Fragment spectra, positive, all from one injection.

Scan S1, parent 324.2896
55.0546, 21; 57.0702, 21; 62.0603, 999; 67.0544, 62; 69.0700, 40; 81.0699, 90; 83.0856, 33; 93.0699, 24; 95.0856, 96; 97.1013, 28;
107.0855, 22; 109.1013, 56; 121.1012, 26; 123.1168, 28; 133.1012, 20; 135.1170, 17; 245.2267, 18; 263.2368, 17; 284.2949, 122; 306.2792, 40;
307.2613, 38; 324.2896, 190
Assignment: [M+H]+ of NAE 18:2, C20H37NO2. RT 8.4 min.
Peaks:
  324.2896 C20H38NO2+ precursor
  109.1013 C8H13+
  95.0856 C7H11+
  81.0699 C6H9+
  69.0700 C5H9+
  67.0544 C5H7+
  62.0603 C2H8NO+

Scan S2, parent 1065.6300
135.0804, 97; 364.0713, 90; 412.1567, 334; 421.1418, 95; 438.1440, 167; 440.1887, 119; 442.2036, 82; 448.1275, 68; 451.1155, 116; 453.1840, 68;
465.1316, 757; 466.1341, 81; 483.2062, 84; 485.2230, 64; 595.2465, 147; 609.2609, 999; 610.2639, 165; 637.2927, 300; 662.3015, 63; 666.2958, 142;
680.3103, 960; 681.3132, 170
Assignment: No confident match or formula. RT 8.4 min.

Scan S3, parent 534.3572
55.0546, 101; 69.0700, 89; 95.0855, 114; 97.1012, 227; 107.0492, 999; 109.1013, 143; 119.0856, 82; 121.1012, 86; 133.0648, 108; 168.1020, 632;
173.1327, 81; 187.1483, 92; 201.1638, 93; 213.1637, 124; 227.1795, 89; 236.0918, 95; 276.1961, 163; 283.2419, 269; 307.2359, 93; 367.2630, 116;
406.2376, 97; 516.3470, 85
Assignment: Level 4: C34H48NO4+. RT 8.5 min.
Peaks:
  516.3470 C34H46NO3+ (H2O lost)
  406.2376 C26H32NO3+
  367.2630 C25H35O2+
  283.2419 C21H31+
  276.1961 C17H26NO2+
  236.0918 C12H14NO4+
  227.1795 C17H23+
  213.1637 C16H21+
  201.1638 C15H21+
  187.1483 C14H19+
  173.1327 C13H17+
  168.1020 C9H14NO2+
  133.0648 C9H9O+
  119.0856 C9H11+
  109.1013 C8H13+
  107.0492 C7H7O+
  97.1012 C7H13+
  95.0855 C7H11+
  69.0700 C5H9+
  55.0546 C4H7+

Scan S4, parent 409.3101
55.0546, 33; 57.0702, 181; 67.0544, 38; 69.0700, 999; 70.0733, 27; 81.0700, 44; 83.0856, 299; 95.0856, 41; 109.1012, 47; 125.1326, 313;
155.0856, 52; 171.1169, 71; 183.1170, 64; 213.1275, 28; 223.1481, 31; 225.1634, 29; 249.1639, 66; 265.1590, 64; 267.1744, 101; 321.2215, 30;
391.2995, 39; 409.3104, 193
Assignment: Ion formula C28H41O2+; adduct and structure open. RT 8.5 min.
Peaks:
  409.3104 C28H41O2+ precursor
  267.1744 C19H23O+
  265.1590 C19H21O+
  249.1639 C19H21+
  183.1170 C14H15+
  171.1169 C13H15+
  155.0856 C12H11+
  125.1326 C9H17+
  109.1012 C8H13+
  95.0856 C7H11+
  83.0856 C6H11+
  81.0700 C6H9+
  69.0700 C5H9+
  57.0702 C4H9+
Chance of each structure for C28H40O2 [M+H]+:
  Tricholimbrin C, Cc1c2c(cc3c1CCC1(C)C3C(=O)CC1C(C)C=CC(C)C(C)C)CCC(O)C2: 0.08
  Citreoanthrasteroide A, Cc1c2c(cc3c1C(=O)CC1(C)C3CCC1C(C)C=CC(C)C(C)C)CCC(O)C2: 0.03
  not listed: 0.89

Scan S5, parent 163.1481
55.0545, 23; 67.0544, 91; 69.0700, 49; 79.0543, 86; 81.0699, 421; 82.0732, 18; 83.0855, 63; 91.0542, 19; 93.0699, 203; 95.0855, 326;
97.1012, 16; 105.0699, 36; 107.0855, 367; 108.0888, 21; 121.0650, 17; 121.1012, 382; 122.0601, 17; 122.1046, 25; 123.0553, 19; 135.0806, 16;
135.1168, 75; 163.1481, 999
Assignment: Ion formula C12H19+; adduct and structure open. RT 8.4 min.
Peaks:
  163.1481 C12H19+ precursor
  135.1168 C10H15+ (C2H4 lost)
  107.0855 C8H11+ (C4H8 lost)
  105.0699 C8H9+ (C4H10 lost)
  95.0855 C7H11+ (C5H8 lost)
  93.0699 C7H9+ (C5H10 lost)
  91.0542 C7H7+ (C5H12 lost)
  83.0855 C6H11+ (C6H8 lost)
  81.0699 C6H9+ (C6H10 lost)
  79.0543 C6H7+ (C6H12 lost)
  69.0700 C5H9+ (C7H10 lost)
  67.0544 C5H7+ (C7H12 lost)
  55.0545 C4H7+

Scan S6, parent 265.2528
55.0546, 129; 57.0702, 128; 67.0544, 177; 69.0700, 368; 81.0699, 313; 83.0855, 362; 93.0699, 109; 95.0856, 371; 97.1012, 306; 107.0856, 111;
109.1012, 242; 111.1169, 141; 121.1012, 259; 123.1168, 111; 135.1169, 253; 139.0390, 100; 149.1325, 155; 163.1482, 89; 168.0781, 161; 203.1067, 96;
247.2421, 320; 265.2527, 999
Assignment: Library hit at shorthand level: FA 18:1 | C18H34O2 | [M+H-H2O]+. RT 8.5 min.
Peaks:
  265.2527 C18H33O+ precursor
  247.2421 C18H31+ (H2O lost)
  163.1482 C12H19+
  149.1325 C11H17+
  135.1169 C10H15+
  123.1168 C9H15+
  111.1169 C8H15+
  109.1012 C8H13+
  107.0856 C8H11+
  97.1012 C7H13+
  95.0856 C7H11+
  93.0699 C7H9+
  83.0855 C6H11+
  81.0699 C6H9+
  69.0700 C5H9+
  67.0544 C5H7+
  57.0702 C4H9+
  55.0546 C4H7+

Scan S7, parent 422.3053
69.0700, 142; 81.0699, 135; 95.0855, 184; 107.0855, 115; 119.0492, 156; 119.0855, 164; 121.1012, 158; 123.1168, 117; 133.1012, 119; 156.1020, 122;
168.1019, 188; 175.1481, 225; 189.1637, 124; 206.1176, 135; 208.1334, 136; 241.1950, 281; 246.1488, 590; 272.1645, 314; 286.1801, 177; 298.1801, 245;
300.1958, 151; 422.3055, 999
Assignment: Best ion formula, uncertain: C28H40NO2+. RT 8.6 min.
Peaks:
  422.3055 C28H40NO2+ precursor
  300.1958 C19H26NO2+
  298.1801 C19H24NO2+
  286.1801 C18H24NO2+
  272.1645 C17H22NO2+
  246.1488 C15H20NO2+
  241.1950 C18H25+
  208.1334 C12H18NO2+
  206.1176 C12H16NO2+
  189.1637 C14H21+
  175.1481 C13H19+
  168.1019 C9H14NO2+
  156.1020 C8H14NO2+
  133.1012 C10H13+
  123.1168 C9H15+
  119.0855 C9H11+
  119.0492 C8H7O+
  107.0855 C8H11+
  95.0855 C7H11+
  81.0699 C6H9+
  69.0700 C5H9+

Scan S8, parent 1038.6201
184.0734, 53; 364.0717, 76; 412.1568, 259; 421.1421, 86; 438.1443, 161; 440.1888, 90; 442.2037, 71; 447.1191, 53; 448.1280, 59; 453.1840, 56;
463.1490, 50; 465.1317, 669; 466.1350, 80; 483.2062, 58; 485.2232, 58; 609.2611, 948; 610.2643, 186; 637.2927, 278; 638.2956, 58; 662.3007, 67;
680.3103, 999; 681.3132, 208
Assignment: No confident match or formula. RT 8.6 min.

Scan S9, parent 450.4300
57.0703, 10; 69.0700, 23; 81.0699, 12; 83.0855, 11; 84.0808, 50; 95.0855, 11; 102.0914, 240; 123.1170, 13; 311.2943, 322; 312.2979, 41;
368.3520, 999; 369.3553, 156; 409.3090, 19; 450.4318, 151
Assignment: Ion formula C29H56NO2+; adduct and structure open. RT 8.6 min.
Peaks:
  450.4318 C29H56NO2+ precursor
  368.3520 C23H46NO2+ (C6H10 lost)
  311.2943 C20H39O2+
  102.0914 C5H12NO+
  84.0808 C5H10N+

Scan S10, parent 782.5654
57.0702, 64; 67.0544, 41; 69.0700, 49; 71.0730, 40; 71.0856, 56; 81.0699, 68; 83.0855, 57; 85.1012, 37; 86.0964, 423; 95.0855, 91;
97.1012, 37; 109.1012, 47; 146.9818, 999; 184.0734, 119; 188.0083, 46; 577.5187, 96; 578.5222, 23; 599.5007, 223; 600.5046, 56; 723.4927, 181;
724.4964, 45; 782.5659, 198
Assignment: [M+Na]+ of PC 34:1, C42H82NO8P. RT 8.5 min.
Peaks:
  782.5659 C42H82NNaO8P+ precursor
  723.4927 C39H73NaO8P+ (C3H9N lost)
  599.5007 C37H68NaO4+
  188.0083 C4H8NNaO4P+
  146.9818 C2H5NaO4P+
  109.1012 C8H13+
  95.0855 C7H11+
  86.0964 C5H12N+
  83.0855 C6H11+
  81.0699 C6H9+
  71.0856 C5H11+
  69.0700 C5H9+
  67.0544 C5H7+
  57.0702 C4H9+

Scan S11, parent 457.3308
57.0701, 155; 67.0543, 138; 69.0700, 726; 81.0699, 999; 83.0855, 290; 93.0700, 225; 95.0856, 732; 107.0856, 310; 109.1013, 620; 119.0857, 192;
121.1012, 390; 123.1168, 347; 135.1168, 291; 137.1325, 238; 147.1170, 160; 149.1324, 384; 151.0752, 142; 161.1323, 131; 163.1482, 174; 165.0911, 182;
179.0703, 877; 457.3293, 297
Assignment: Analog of Ergosterol peroxide (CC(C)C(C)C=CC(C)C1CCC2C1(C)CCC1C23C=CC2(CC(O)CCC12C)OO3); mass difference +27.9949, +CO. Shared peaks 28, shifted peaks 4. Formula C29H44O4, [M+H]+. Treat the relationship as a lead only. RT 8.7 min.
Peaks:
  457.3293 C29H45O4+ precursor
  163.1482 C12H19+
  161.1323 C12H17+
  149.1324 C11H17+
  147.1170 C11H15+
  137.1325 C10H17+
  135.1168 C10H15+
  123.1168 C9H15+
  119.0857 C9H11+
  109.1013 C8H13+
  107.0856 C8H11+
  95.0856 C7H11+
  93.0700 C7H9+
  83.0855 C6H11+
  81.0699 C6H9+
  69.0700 C5H9+
  67.0543 C5H7+
  57.0701 C4H9+

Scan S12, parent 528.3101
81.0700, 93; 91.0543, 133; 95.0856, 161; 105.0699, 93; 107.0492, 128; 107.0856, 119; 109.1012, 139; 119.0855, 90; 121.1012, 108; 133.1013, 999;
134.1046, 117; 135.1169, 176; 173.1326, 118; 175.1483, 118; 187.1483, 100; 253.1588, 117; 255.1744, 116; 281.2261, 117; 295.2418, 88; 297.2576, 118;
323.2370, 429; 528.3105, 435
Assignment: Ion formula C34H42NO4+; adduct and structure open. RT 8.6 min.
Peaks:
  528.3105 C34H42NO4+ precursor
  323.2370 C23H31O+
  297.2576 C22H33+
  295.2418 C22H31+
  281.2261 C21H29+
  255.1744 C18H23O+
  253.1588 C18H21O+
  187.1483 C14H19+
  175.1483 C13H19+
  173.1326 C13H17+
  135.1169 C10H15+
  133.1013 C10H13+
  119.0855 C9H11+
  109.1012 C8H13+
  107.0856 C8H11+
  107.0492 C7H7O+
  105.0699 C8H9+
  95.0856 C7H11+
  91.0543 C7H7+
  81.0700 C6H9+

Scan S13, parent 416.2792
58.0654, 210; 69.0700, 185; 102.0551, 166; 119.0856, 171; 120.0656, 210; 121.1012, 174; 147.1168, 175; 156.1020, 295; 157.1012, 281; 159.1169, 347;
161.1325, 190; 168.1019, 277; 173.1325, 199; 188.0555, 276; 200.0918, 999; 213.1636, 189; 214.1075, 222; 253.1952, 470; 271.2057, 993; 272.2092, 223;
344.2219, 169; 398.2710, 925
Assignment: Ion C25H38NO4+, likely [M+H]+ of C25H37NO4; structure open. RT 8.6 min.
Peaks:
  344.2219 C21H30NO3+ (C4H8O lost)
  271.2057 C19H27O+
  253.1952 C19H25+
  214.1075 C10H16NO4+
  213.1636 C16H21+
  200.0918 C9H14NO4+
  173.1325 C13H17+
  168.1019 C9H14NO2+
  161.1325 C12H17+
  159.1169 C12H15+
  157.1012 C12H13+
  156.1020 C8H14NO2+
  147.1168 C11H15+
  120.0656 C4H10NO3+
  119.0856 C9H11+
  102.0551 C4H8NO2+
  69.0700 C5H9+
  58.0654 C3H8N+
Chance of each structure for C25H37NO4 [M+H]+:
  CC1CC(C)C2C(C=CC(C3(C)OC3C)C2C(=O)C2=C(O)C(C(C)C)N(C)C2=O)C1: 0.34
  not listed: 0.66

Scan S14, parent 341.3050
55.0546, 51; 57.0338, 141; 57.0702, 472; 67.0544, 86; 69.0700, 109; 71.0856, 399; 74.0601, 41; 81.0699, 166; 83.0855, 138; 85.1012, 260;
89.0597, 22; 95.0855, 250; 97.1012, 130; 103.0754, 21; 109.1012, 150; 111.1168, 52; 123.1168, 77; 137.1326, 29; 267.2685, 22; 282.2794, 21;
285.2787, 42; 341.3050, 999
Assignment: Ion formula C21H41O3+; adduct and structure open. RT 8.6 min.
Peaks:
  341.3050 C21H41O3+ precursor
  285.2787 C18H37O2+ (C3H4O lost)
  267.2685 C18H35O+ (C3H6O2 lost)
  137.1326 C10H17+
  123.1168 C9H15+
  111.1168 C8H15+
  109.1012 C8H13+
  103.0754 C5H11O2+
  97.1012 C7H13+
  95.0855 C7H11+
  85.1012 C6H13+
  83.0855 C6H11+
  81.0699 C6H9+
  71.0856 C5H11+
  69.0700 C5H9+
  67.0544 C5H7+
  57.0702 C4H9+
  57.0338 C3H5O+
  55.0546 C4H7+

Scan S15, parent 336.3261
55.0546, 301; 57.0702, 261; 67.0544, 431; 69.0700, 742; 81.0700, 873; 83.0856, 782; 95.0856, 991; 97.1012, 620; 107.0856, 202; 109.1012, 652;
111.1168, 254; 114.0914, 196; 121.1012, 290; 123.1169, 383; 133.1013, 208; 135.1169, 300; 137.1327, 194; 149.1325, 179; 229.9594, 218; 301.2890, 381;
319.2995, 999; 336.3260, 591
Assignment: Ion C22H42NO+, likely [M+H]+ of C22H41NO; structure open. RT 8.8 min.
Peaks:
  336.3260 C22H42NO+ precursor
  319.2995 C22H39O+ (NH3 lost)
  301.2890 C22H37+ (H2O + NH3 lost)
  149.1325 C11H17+
  137.1327 C10H17+
  135.1169 C10H15+
  133.1013 C10H13+
  123.1169 C9H15+
  114.0914 C6H12NO+
  111.1168 C8H15+
  109.1012 C8H13+
  107.0856 C8H11+
  97.1012 C7H13+
  95.0856 C7H11+
  83.0856 C6H11+
  81.0700 C6H9+
  69.0700 C5H9+
  67.0544 C5H7+
  57.0702 C4H9+
  55.0546 C4H7+

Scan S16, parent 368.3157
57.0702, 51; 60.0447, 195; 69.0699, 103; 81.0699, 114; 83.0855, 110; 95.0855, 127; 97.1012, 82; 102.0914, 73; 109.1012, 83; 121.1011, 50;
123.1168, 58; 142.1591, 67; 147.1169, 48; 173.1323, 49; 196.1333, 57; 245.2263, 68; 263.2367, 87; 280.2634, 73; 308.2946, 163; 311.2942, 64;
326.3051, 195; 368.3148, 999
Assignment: Ion formula C22H42NO3+; adduct and structure open. RT 8.7 min.
Peaks:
  368.3148 C22H42NO3+ precursor
  326.3051 C20H40NO2+ (C2H2O lost)
  311.2942 C20H39O2+ (C2H3NO lost)
  308.2946 C20H38NO+ (C2H4O2 lost)
  280.2634 C18H34NO+ (C4H8O2 lost)
  263.2367 C18H31O+
  196.1333 C11H18NO2+
  173.1323 C13H17+
  147.1169 C11H15+
  142.1591 C9H20N+
  123.1168 C9H15+
  109.1012 C8H13+
  102.0914 C5H12NO+
  97.1012 C7H13+
  95.0855 C7H11+
  83.0855 C6H11+
  81.0699 C6H9+
  69.0699 C5H9+
  60.0447 C2H6NO+
  57.0702 C4H9+

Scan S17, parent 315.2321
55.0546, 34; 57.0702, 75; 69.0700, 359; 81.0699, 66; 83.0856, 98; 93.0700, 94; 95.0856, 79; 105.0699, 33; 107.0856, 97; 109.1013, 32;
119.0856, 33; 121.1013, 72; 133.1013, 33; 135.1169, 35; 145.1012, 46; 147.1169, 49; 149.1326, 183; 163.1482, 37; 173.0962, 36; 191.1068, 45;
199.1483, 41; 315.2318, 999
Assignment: Ion formula C21H31O2+; adduct and structure open. RT 8.5 min.
Peaks:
  315.2318 C21H31O2+ precursor
  199.1483 C15H19+
  191.1068 C12H15O2+
  173.0962 C12H13O+
  163.1482 C12H19+
  149.1326 C11H17+
  147.1169 C11H15+
  145.1012 C11H13+
  135.1169 C10H15+
  133.1013 C10H13+
  119.0856 C9H11+
  109.1013 C8H13+
  107.0856 C8H11+
  105.0699 C8H9+
  95.0856 C7H11+
  93.0700 C7H9+
  83.0856 C6H11+
  81.0699 C6H9+
  69.0700 C5H9+
  57.0702 C4H9+
  55.0546 C4H7+

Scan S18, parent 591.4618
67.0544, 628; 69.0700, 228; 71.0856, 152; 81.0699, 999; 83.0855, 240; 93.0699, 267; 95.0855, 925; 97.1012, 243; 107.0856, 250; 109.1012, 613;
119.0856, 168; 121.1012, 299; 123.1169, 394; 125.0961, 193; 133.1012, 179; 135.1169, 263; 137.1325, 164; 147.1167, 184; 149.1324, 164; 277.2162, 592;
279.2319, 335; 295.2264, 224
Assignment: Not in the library, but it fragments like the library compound (CC(=O)OC(C)(C)C1CCC(C)(C2CCC3(C)C2CCC2C4(C)CCC(O)C(C)(C)C4CCC23C)O1) offset by +88.0524 = +C4H8O2. (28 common, 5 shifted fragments) Formula C36H62O6, [M+H]+. Treat the relationship as a lead only. RT 8.6 min.
Peaks:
  295.2264 C18H31O3+
  279.2319 C18H31O2+
  277.2162 C18H29O2+
  149.1324 C11H17+
  147.1167 C11H15+
  137.1325 C10H17+
  135.1169 C10H15+
  133.1012 C10H13+
  123.1169 C9H15+
  119.0856 C9H11+
  109.1012 C8H13+
  107.0856 C8H11+
  97.1012 C7H13+
  95.0855 C7H11+
  93.0699 C7H9+
  83.0855 C6H11+
  81.0699 C6H9+
  69.0700 C5H9+
  67.0544 C5H7+

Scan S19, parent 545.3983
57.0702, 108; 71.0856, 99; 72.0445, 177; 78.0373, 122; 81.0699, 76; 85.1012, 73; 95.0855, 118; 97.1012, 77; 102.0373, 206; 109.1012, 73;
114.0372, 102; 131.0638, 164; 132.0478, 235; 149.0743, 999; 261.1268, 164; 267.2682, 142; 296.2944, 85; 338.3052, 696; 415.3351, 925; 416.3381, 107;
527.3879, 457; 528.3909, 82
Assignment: Ion C29H57N2O5S+, likely [M+H]+ of C29H56N2O5S; structure open. Likely class: Fatty Acyls. RT 8.7 min.
Peaks:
  527.3879 C29H55N2O4S+ (H2O lost)
  415.3351 C23H47N2O2S+
  338.3052 C21H40NO2+
  296.2944 C19H38NO+
  267.2682 C18H35O+
  149.0743 C5H13N2OS+
  132.0478 C5H10NOS+
  131.0638 C5H11N2S+
  114.0372 C5H8NS+
  109.1012 C8H13+
  102.0373 C4H8NS+
  97.1012 C7H13+
  95.0855 C7H11+
  85.1012 C6H13+
  81.0699 C6H9+
  78.0373 C2H8NS+
  72.0445 C3H6NO+
  71.0856 C5H11+
  57.0702 C4H9+
Chance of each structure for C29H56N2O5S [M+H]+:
  CCCCCCCCCCCCCCCCCC(=O)SCCNC(=O)CCNC(=O)C(O)C(C)(C)CO (in silico): 0.21
  not listed: 0.79

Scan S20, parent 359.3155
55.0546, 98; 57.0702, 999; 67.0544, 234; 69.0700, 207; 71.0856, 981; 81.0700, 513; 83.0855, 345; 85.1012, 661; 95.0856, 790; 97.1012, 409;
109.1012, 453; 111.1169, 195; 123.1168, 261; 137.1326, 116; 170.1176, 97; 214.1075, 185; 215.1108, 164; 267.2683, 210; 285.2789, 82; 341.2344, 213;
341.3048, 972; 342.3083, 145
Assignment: Ion C21H43O4+, likely [M+H]+ of C21H42O4; structure open. Likely class: Glycerolipids. RT 8.6 min.
Peaks:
  341.3048 C21H41O3+ (H2O lost)
  285.2789 C18H37O2+ (C3H6O2 lost)
  267.2683 C18H35O+ (C3H8O3 lost)
  137.1326 C10H17+
  123.1168 C9H15+
  111.1169 C8H15+
  109.1012 C8H13+
  97.1012 C7H13+
  95.0856 C7H11+
  85.1012 C6H13+
  83.0855 C6H11+
  81.0700 C6H9+
  71.0856 C5H11+
  69.0700 C5H9+
  67.0544 C5H7+
  57.0702 C4H9+
  55.0546 C4H7+

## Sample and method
Organism: Alternaria
Mass spectrometer: Q Exactive
Extract: ethyl acetate
Material: fungal culture extract
Time: 3 weeks
Method: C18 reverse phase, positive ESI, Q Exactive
Title: Chemical and Genetic Fungal Diversity
